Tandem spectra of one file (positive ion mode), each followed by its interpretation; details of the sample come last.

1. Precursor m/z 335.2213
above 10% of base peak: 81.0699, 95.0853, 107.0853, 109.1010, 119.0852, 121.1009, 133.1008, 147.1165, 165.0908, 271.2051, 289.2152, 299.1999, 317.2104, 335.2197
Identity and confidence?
Composition C20H31O4+; not identified further. (p = 1.00). RT 9.3 min.
Annotated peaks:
  81.0699: C6H9+
  95.0853: C7H11+
  107.0853: C8H11+
  109.1010: C8H13+
  119.0852: C9H11+
  165.0908: C10H13O2+
  271.2051: C19H27O+ loss of CH2O2 + H2O
  289.2152: C19H29O2+ loss of CH2O2
  299.1999: C20H27O2+ loss of 2 H2O
  317.2104: C20H29O3+ loss of H2O
  335.2197: precursor

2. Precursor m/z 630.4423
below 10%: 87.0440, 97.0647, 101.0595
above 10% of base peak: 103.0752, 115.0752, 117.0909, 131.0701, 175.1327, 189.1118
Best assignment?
Likely formula C30H60O12 ([M+NH4]+, ion C30H64NO12+). (p = 0.93). RT 9.3 min.
Annotated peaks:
  87.0440: C4H7O2+
  97.0647: C6H9O+
  101.0595: C5H9O2+
  103.0752: C5H11O2+
  115.0752: C6H11O2+
  117.0909: C6H13O2+
  131.0701: C6H11O3+
  175.1327: C9H19O3+
  189.1118: C9H17O4+
Structure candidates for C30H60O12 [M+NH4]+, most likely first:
  CC(O)COC(C)COC(C)COC(C)COC(C)COC(C)COC(C)COC(C)COC(C)COC(C)C(=O)O (in silico) 0.09
  CC(O)COC(C)COC(C)COC(C)COC(C)COC(C)COC(C)COC(C)COC(C)COCCC(=O)O 0.06
  something else 0.85

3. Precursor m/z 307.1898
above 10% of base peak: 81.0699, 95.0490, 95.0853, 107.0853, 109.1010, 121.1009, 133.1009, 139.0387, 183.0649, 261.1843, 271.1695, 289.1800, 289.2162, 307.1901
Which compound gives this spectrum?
Composition C18H27O4+; not identified further. (p = 0.98). RT 9.2 min.
Annotated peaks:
  81.0699: C6H9+
  95.0490: C6H7O+
  95.0853: C7H11+
  107.0853: C8H11+
  109.1010: C8H13+
  139.0387: C7H7O3+
  183.0649: C9H11O4+
  261.1843: C17H25O2+ loss of CH2O2
  271.1695: C18H23O2+ loss of 2 H2O
  289.1800: C18H25O3+ loss of H2O
  307.1901: precursor

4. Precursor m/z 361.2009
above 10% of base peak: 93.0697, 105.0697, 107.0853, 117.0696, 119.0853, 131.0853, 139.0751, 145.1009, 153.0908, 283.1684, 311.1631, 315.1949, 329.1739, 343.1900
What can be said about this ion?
Composition C21H29O5+; not identified further. (p = 1.00). RT 9.9 min.
Annotated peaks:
  93.0697: C7H9+
  105.0697: C8H9+
  107.0853: C8H11+
  117.0696: C9H9+
  119.0853: C9H11+
  131.0853: C10H11+
  139.0751: C8H11O2+
  153.0908: C9H13O2+
  283.1684: C19H23O2+ loss of C2H6O3
  311.1631: C20H23O3+ loss of CH6O2
  315.1949: C20H27O3+ loss of CH2O2
  329.1739: C20H25O4+ loss of CH4O
  343.1900: C21H27O4+ loss of H2O

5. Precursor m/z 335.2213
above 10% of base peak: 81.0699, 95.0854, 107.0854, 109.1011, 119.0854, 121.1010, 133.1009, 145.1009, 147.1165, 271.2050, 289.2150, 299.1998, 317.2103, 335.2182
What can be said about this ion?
C20H30O4, [M+H]+: C=CC1(C)CC(O)C2(CCC3C(C)(C(=O)O)CCCC3(C)C2=O)C1 or an isomer (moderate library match). Belongs to Organic oxygen compounds / Organooxygen compounds. RT 9.9 min.
Annotated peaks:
  107.0854: C8H11+
  109.1011: C8H13+
  119.0854: C9H11+
  271.2050: C19H27O+ loss of CH2O2 + H2O
  289.2150: C19H29O2+ loss of CH2O2
  299.1998: C20H27O2+ loss of 2 H2O
  317.2103: C20H29O3+ loss of H2O
  335.2182: precursor

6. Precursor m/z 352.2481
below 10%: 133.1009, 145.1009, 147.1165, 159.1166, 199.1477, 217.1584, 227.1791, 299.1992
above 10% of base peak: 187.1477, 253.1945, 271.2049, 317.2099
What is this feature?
Likely formula C20H30O4 ([M+NH4]+, ion C20H34NO4+). (p = 0.95). RT 9.5 min.
Annotated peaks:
  187.1477: C14H19+
  217.1584: C15H21O+
  227.1791: C17H23+
  253.1945: C19H25+ loss of CH9NO4
  271.2049: C19H27O+ loss of CH7NO3
  299.1992: C20H27O2+ loss of 2 H2O + NH3
  317.2099: C20H29O3+ loss of H2O + NH3
Structure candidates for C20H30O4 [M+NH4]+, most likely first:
  CC12CCC3(C1)C(=O)CC1C(C)(C(=O)O)CCCC1(C)C3C(O)C2 0.06
  CC12CCOC1C1C(=O)CC3C(C)(C(=O)O)CCCC3(C)C1CC2 0.05
  something else 0.89

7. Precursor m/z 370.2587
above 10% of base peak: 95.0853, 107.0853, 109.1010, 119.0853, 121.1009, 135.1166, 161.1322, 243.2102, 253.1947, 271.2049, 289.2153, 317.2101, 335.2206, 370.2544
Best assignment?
Likely formula C20H32O5 ([M+NH4]+, ion C20H36NO5+). (p = 0.99). RT 9.8 min.
Annotated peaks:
  95.0853: C7H11+
  107.0853: C8H11+
  109.1010: C8H13+
  119.0853: C9H11+
  135.1166: C10H15+
  161.1322: C12H17+
  243.2102: C18H27+
  253.1947: C19H25+
  271.2049: C19H27O+ loss of CH9NO4
  289.2153: C19H29O2+ loss of CH7NO3
  317.2101: C20H29O3+ loss of 2 H2O + NH3
  335.2206: C20H31O4+ loss of H2O + NH3
  370.2544: precursor

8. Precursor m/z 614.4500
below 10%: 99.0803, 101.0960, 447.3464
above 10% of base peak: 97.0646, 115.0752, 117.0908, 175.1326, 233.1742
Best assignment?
Likely formula C30H60O11 ([M+NH4]+, ion C30H64NO11+). Class: Organooxygen compounds. (p = 0.95). RT 9.3 min.
Annotated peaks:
  97.0646: C6H9O+
  99.0803: C6H11O+
  101.0960: C6H13O+
  115.0752: C6H11O2+
  117.0908: C6H13O2+
  175.1326: C9H19O3+
  233.1742: C12H25O4+
Structure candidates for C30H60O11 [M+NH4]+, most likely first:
  CC(O)COC(C)COC(C)COC(C)COC(C)COC(C)COC(C)COC(C)COC(C)COCC1CO1 (in silico) 0.14
  CC(CO)OCC(C)OCC(C)OCC(C)OCC(C)OCC(C)OCC(C)OCC(C)OCC(C)OCC1CO1 (in silico) 0.03
  something else 0.83

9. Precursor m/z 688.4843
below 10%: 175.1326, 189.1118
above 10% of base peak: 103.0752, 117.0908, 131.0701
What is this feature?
Likely formula C33H66O13 ([M+NH4]+, ion C33H70NO13+). (p = 0.98). RT 9.6 min.
Annotated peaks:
  103.0752: C5H11O2+
  117.0908: C6H13O2+
  131.0701: C6H11O3+
  175.1326: C9H19O3+
  189.1118: C9H17O4+
Structure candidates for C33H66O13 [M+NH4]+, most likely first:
  CC(O)COC(C)COC(C)COC(C)COC(C)COC(C)COC(C)COC(C)COC(C)COC(C)COC(C)C(=O)O (in silico) 0.12
  CC(O)COC(C)COC(C)COC(C)COC(C)COC(C)COC(C)COC(C)COC(C)COC(C)COCCC(=O)O 0.06
  something else 0.82

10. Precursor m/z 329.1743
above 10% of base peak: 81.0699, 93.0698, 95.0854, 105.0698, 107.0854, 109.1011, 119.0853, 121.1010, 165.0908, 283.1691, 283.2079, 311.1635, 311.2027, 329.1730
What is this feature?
Composition C20H25O4+; not identified further. (p = 0.99). RT 9.2 min.
Annotated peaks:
  81.0699: C6H9+
  93.0698: C7H9+
  95.0854: C7H11+
  105.0698: C8H9+
  107.0854: C8H11+
  109.1011: C8H13+
  119.0853: C9H11+
  165.0908: C10H13O2+
  283.1691: C19H23O2+ loss of CH2O2
  311.1635: C20H23O3+ loss of H2O
  329.1730: precursor

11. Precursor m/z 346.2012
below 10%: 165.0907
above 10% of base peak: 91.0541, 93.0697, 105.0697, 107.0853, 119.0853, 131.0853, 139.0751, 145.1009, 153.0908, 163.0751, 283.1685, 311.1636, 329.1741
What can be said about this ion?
Likely formula C20H24O4 ([M+NH4]+, ion C20H28NO4+). (p = 0.99). RT 9.3 min.
Annotated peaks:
  91.0541: C7H7+
  93.0697: C7H9+
  105.0697: C8H9+
  107.0853: C8H11+
  119.0853: C9H11+
  131.0853: C10H11+
  139.0751: C8H11O2+
  153.0908: C9H13O2+
  163.0751: C10H11O2+
  165.0907: C10H13O2+
  283.1685: C19H23O2+ loss of CH5NO2
  311.1636: C20H23O3+ loss of H2O + NH3
  329.1741: C20H25O4+ loss of NH3
Structure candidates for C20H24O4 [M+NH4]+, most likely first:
  CC1CCC2=C(C(=O)OC2)C2C=CC2C1(C)CCC1=CCOC1=O 0.10
  Crocetin, CC(C=CC=C(C)C(=O)O)=CC=CC=C(C)C=CC=C(C)C(=O)O 0.08
  something else 0.82

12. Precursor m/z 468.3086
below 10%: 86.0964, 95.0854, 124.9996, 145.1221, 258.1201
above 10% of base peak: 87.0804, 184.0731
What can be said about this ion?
Composition C22H47NO7P+; not identified further. Class: Glycerophospholipids. (p = 1.00). RT 9.6 min.
Annotated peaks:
  86.0964: C5H12N+
  87.0804: C5H11O+
  95.0854: C7H11+
  124.9996: C2H6O4P+
  145.1221: C8H17O2+
  184.0731: C5H15NO4P+

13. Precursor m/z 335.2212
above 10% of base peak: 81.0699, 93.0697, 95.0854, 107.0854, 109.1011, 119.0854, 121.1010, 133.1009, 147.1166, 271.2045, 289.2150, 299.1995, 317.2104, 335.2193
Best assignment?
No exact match. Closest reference: a known compound, CC1=C(CCC(C)CC(=O)O)C2(C)CCCC(C)(C)C2C(=O)C1 ([M+H]+ 321.2424), shifted by +13.9793 (+O -H2). (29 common, 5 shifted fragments) Likely C20H30O4, observed as [M+H]+. Likely change: CH2 oxidized to a carbonyl. The formula is firmer than the structure. RT 9.5 min.
Annotated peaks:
  81.0699: C6H9+
  93.0697: C7H9+
  95.0854: C7H11+
  107.0854: C8H11+
  109.1011: C8H13+
  119.0854: C9H11+
  271.2045: C19H27O+ loss of CH2O2 + H2O
  289.2150: C19H29O2+ loss of CH2O2
  299.1995: C20H27O2+ loss of 2 H2O
  317.2104: C20H29O3+ loss of H2O
  335.2193: precursor

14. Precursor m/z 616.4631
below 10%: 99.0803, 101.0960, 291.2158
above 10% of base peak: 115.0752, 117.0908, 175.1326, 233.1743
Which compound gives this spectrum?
PPG (10), CC(O)COC(C)COC(C)COC(C)COC(C)COC(C)COC(C)COC(C)COC(C)COC(C)CO or a close isomer (C30H62O11, [M+NH4]+). Class: Organooxygen compounds. (p = 0.95). RT 9.2 min.
Annotated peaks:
  99.0803: C6H11O+
  101.0960: C6H13O+
  115.0752: C6H11O2+
  117.0908: C6H13O2+
  175.1326: C9H19O3+
  233.1743: C12H25O4+
  291.2158: C15H31O5+
Structure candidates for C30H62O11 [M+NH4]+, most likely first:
  PPG (10), CC(O)COC(C)COC(C)COC(C)COC(C)COC(C)COC(C)COC(C)COC(C)COC(C)CO 0.48
  CC(O)COC(C)COC(C)COC(C)COC(C)COCC(C)OCC(C)OCC(C)OCC(C)OCC(C)O 0.10
  something else 0.42

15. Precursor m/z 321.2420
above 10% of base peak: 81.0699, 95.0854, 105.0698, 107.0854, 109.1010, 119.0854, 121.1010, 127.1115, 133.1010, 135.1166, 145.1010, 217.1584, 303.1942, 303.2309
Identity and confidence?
Likely formula C20H32O3 ([M+H]+, ion C20H33O3+). (p = 0.92). RT 9.3 min.
Annotated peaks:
  81.0699: C6H9+
  95.0854: C7H11+
  105.0698: C8H9+
  107.0854: C8H11+
  109.1010: C8H13+
  119.0854: C9H11+
  127.1115: C8H15O+
  135.1166: C10H15+
  217.1584: C15H21O+
  303.2309: C20H31O2+ loss of H2O

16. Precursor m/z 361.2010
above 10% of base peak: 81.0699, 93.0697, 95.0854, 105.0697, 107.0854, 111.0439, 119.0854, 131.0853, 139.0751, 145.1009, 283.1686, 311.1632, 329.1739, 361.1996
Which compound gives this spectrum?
Composition C21H29O5+; not identified further. (p = 1.00). RT 9.6 min.
Annotated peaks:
  81.0699: C6H9+
  93.0697: C7H9+
  95.0854: C7H11+
  105.0697: C8H9+
  107.0854: C8H11+
  111.0439: C6H7O2+
  119.0854: C9H11+
  131.0853: C10H11+
  139.0751: C8H11O2+
  283.1686: C19H23O2+ loss of C2H6O3
  311.1632: C20H23O3+ loss of CH6O2
  329.1739: C20H25O4+ loss of CH4O
  361.1996: precursor

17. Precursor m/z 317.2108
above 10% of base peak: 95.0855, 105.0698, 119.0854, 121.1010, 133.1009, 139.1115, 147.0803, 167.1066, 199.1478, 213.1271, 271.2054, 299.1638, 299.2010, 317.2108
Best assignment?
Composition C20H29O3+; not identified further. (p = 1.00). RT 9.4 min.
Annotated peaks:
  95.0855: C7H11+
  105.0698: C8H9+
  119.0854: C9H11+
  139.1115: C9H15O+
  147.0803: C10H11O+
  167.1066: C10H15O2+
  199.1478: C15H19+
  213.1271: C15H17O+
  271.2054: C19H27O+ loss of CH2O2
  299.2010: C20H27O2+ loss of H2O
  317.2108: precursor

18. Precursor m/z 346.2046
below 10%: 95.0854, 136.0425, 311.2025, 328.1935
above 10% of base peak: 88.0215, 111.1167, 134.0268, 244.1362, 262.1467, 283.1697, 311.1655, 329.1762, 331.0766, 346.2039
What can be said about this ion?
Likely formula C17H31NO4S ([M+H]+, ion C17H32NO4S+). Class: Carboxylic acids and derivatives. (p = 0.76). RT 9.4 min.
Annotated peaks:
  88.0215: C3H6NS+
  95.0854: C7H11+
  111.1167: C8H15+
  134.0268: C4H8NO2S+
  136.0425: C4H10NO2S+
  244.1362: C12H22NO2S+
  262.1467: C12H24NO3S+ loss of C5H8O
  328.1935: C17H30NO3S+ loss of H2O
  346.2039: precursor

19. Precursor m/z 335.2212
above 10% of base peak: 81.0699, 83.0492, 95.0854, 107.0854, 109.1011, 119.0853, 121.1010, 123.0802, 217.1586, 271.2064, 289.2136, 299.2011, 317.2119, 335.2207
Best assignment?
Composition C20H31O4+; not identified further. (p = 1.00). RT 9.6 min.
Annotated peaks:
  81.0699: C6H9+
  83.0492: C5H7O+
  95.0854: C7H11+
  107.0854: C8H11+
  109.1011: C8H13+
  119.0853: C9H11+
  123.0802: C8H11O+
  217.1586: C15H21O+
  299.2011: C20H27O2+ loss of 2 H2O
  335.2207: precursor

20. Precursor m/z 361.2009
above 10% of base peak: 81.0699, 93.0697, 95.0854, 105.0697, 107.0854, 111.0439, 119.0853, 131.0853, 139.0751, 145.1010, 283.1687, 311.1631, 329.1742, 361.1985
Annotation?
Composition C21H29O5+; not identified further. (p = 1.00). RT 9.4 min.
Annotated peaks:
  81.0699: C6H9+
  93.0697: C7H9+
  95.0854: C7H11+
  105.0697: C8H9+
  107.0854: C8H11+
  111.0439: C6H7O2+
  119.0853: C9H11+
  131.0853: C10H11+
  139.0751: C8H11O2+
  283.1687: C19H23O2+ loss of C2H6O3
  311.1631: C20H23O3+ loss of CH6O2
  329.1742: C20H25O4+ loss of CH4O
  361.1985: precursor
